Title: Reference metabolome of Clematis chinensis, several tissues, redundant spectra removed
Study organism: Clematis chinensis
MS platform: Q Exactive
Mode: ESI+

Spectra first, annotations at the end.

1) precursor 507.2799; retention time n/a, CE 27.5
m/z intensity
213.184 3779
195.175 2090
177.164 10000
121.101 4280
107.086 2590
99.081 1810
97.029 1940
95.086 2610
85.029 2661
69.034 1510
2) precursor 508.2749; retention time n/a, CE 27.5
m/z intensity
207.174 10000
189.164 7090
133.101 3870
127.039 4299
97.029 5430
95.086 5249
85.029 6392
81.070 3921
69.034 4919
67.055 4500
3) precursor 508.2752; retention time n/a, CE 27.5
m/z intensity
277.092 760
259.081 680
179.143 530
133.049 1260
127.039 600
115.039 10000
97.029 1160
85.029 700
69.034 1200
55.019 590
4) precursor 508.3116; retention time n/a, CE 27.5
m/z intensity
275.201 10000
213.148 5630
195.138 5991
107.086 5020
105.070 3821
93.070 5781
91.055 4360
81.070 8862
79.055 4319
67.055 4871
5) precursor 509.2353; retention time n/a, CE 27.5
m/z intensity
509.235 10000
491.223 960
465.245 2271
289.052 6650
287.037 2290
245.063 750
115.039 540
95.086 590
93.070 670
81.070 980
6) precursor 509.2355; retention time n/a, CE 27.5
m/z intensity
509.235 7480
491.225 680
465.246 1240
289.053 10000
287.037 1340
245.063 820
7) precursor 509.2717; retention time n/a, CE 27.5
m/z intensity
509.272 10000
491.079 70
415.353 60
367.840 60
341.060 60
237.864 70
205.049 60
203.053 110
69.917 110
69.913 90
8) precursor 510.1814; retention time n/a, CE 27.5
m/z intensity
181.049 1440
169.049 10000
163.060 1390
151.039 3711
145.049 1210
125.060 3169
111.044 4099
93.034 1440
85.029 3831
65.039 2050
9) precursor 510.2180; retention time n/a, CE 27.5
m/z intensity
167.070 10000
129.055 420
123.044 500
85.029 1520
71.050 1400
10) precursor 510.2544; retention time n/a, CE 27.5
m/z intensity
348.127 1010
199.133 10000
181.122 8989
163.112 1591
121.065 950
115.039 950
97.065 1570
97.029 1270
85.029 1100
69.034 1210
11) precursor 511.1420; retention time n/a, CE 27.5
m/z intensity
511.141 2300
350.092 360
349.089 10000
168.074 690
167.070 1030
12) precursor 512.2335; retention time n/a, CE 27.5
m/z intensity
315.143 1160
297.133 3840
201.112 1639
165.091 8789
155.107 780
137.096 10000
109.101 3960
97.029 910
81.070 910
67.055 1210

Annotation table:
1 (507.2799): The ion is C24H43O11+.
Peak formulas, by exact mass: 213.184 C13H25O2+; 195.175 C13H23O+; 177.164 C13H21+; 121.101 C9H13+; 107.086 C8H11+; 99.081 C6H11O+; 97.029 C5H5O2+; 95.086 C7H11+; 85.029 C4H5O2+; 69.034 C4H5O+
2 (508.2749): Likely formula C23H38O11 ([M+NH4]+, ion C23H42NO11+). Estimated probability 0.96.
Peak formulas, by exact mass: 207.174 C14H23O+; 189.164 C14H21+; 133.101 C10H13+; 127.039 C6H7O3+; 97.029 C5H5O2+; 95.086 C7H11+; 85.029 C4H5O2+; 81.070 C6H9+; 69.034 C4H5O+; 67.055 C5H7+
3 (508.2752): Likely formula C23H38O11 ([M+NH4]+, ion C23H42NO11+).
Peak formulas, by exact mass: 277.092 C11H17O8+; 259.081 C11H15O7+; 179.143 C12H19O+; 133.049 C5H9O4+; 127.039 C6H7O3+; 115.039 C5H7O3+; 97.029 C5H5O2+; 85.029 C4H5O2+; 69.034 C4H5O+; 55.019 C3H3O+
4 (508.3116): The ion is C24H46NO10+.
Peak formulas, by exact mass: 275.201 C18H27O2+; 213.148 C12H21O3+; 195.138 C12H19O2+; 107.086 C8H11+; 105.070 C8H9+; 93.070 C7H9+; 91.055 C7H7+; 81.070 C6H9+; 79.055 C6H7+; 67.055 C5H7+
5 (509.2353): Likely formula C24H38O10 ([M+Na]+, ion C24H38NaO10+). Estimated probability 0.96.
Peak formulas, by exact mass: 509.235 precursor; 465.245 C23H38NaO8+; 289.052 C9H14NaO9+; 287.037 C9H12NaO9+; 245.063 C8H14NaO7+; 115.039 C5H7O3+; 95.086 C7H11+; 93.070 C7H9+; 81.070 C6H9+
6 (509.2355): Likely formula C24H38O10 ([M+Na]+, ion C24H38NaO10+). Estimated probability 0.99.
Peak formulas, by exact mass: 509.235 precursor; 491.225 C24H36NaO9+; 465.246 C23H38NaO8+; 289.053 C9H14NaO9+; 287.037 C9H12NaO9+; 245.063 C8H14NaO7+
7 (509.2717): Not annotated.
8 (510.1814): The ion is C20H32NO14+. Estimated probability 1.00.
Peak formulas, by exact mass: 181.049 C9H9O4+; 169.049 C8H9O4+; 163.060 C6H11O5+; 151.039 C8H7O3+; 145.049 C6H9O4+; 125.060 C7H9O2+; 111.044 C6H7O2+; 93.034 C6H5O+; 85.029 C4H5O2+; 65.039 C5H5+
9 (510.2180): Likely formula C21H32O13 ([M+NH4]+, ion C21H36NO13+). Estimated probability 0.98.
Peak formulas, by exact mass: 167.070 C9H11O3+; 129.055 C6H9O3+; 123.044 C7H7O2+; 85.029 C4H5O2+; 71.050 C4H7O+
10 (510.2544): Likely formula C22H36O12 ([M+NH4]+, ion C22H40NO12+).
Peak formulas, by exact mass: 199.133 C11H19O3+; 181.122 C11H17O2+; 163.112 C11H15O+; 121.065 C8H9O+; 115.039 C5H7O3+; 97.065 C6H9O+; 97.029 C5H5O2+; 85.029 C4H5O2+; 69.034 C4H5O+
11 (511.1420): Likely formula C21H28O13 ([M+Na]+, ion C21H28NaO13+). Estimated probability 0.98.
Peak formulas, by exact mass: 511.141 precursor; 349.089 C15H18NaO8+; 167.070 C9H11O3+
12 (512.2335): Likely formula C21H34O13 ([M+NH4]+, ion C21H38NO13+).
Peak formulas, by exact mass: 315.143 C15H23O7+; 201.112 C10H17O4+; 165.091 C10H13O2+; 155.107 C9H15O2+; 137.096 C9H13O+; 109.101 C8H13+; 97.029 C5H5O2+; 81.070 C6H9+; 67.055 C5H7+
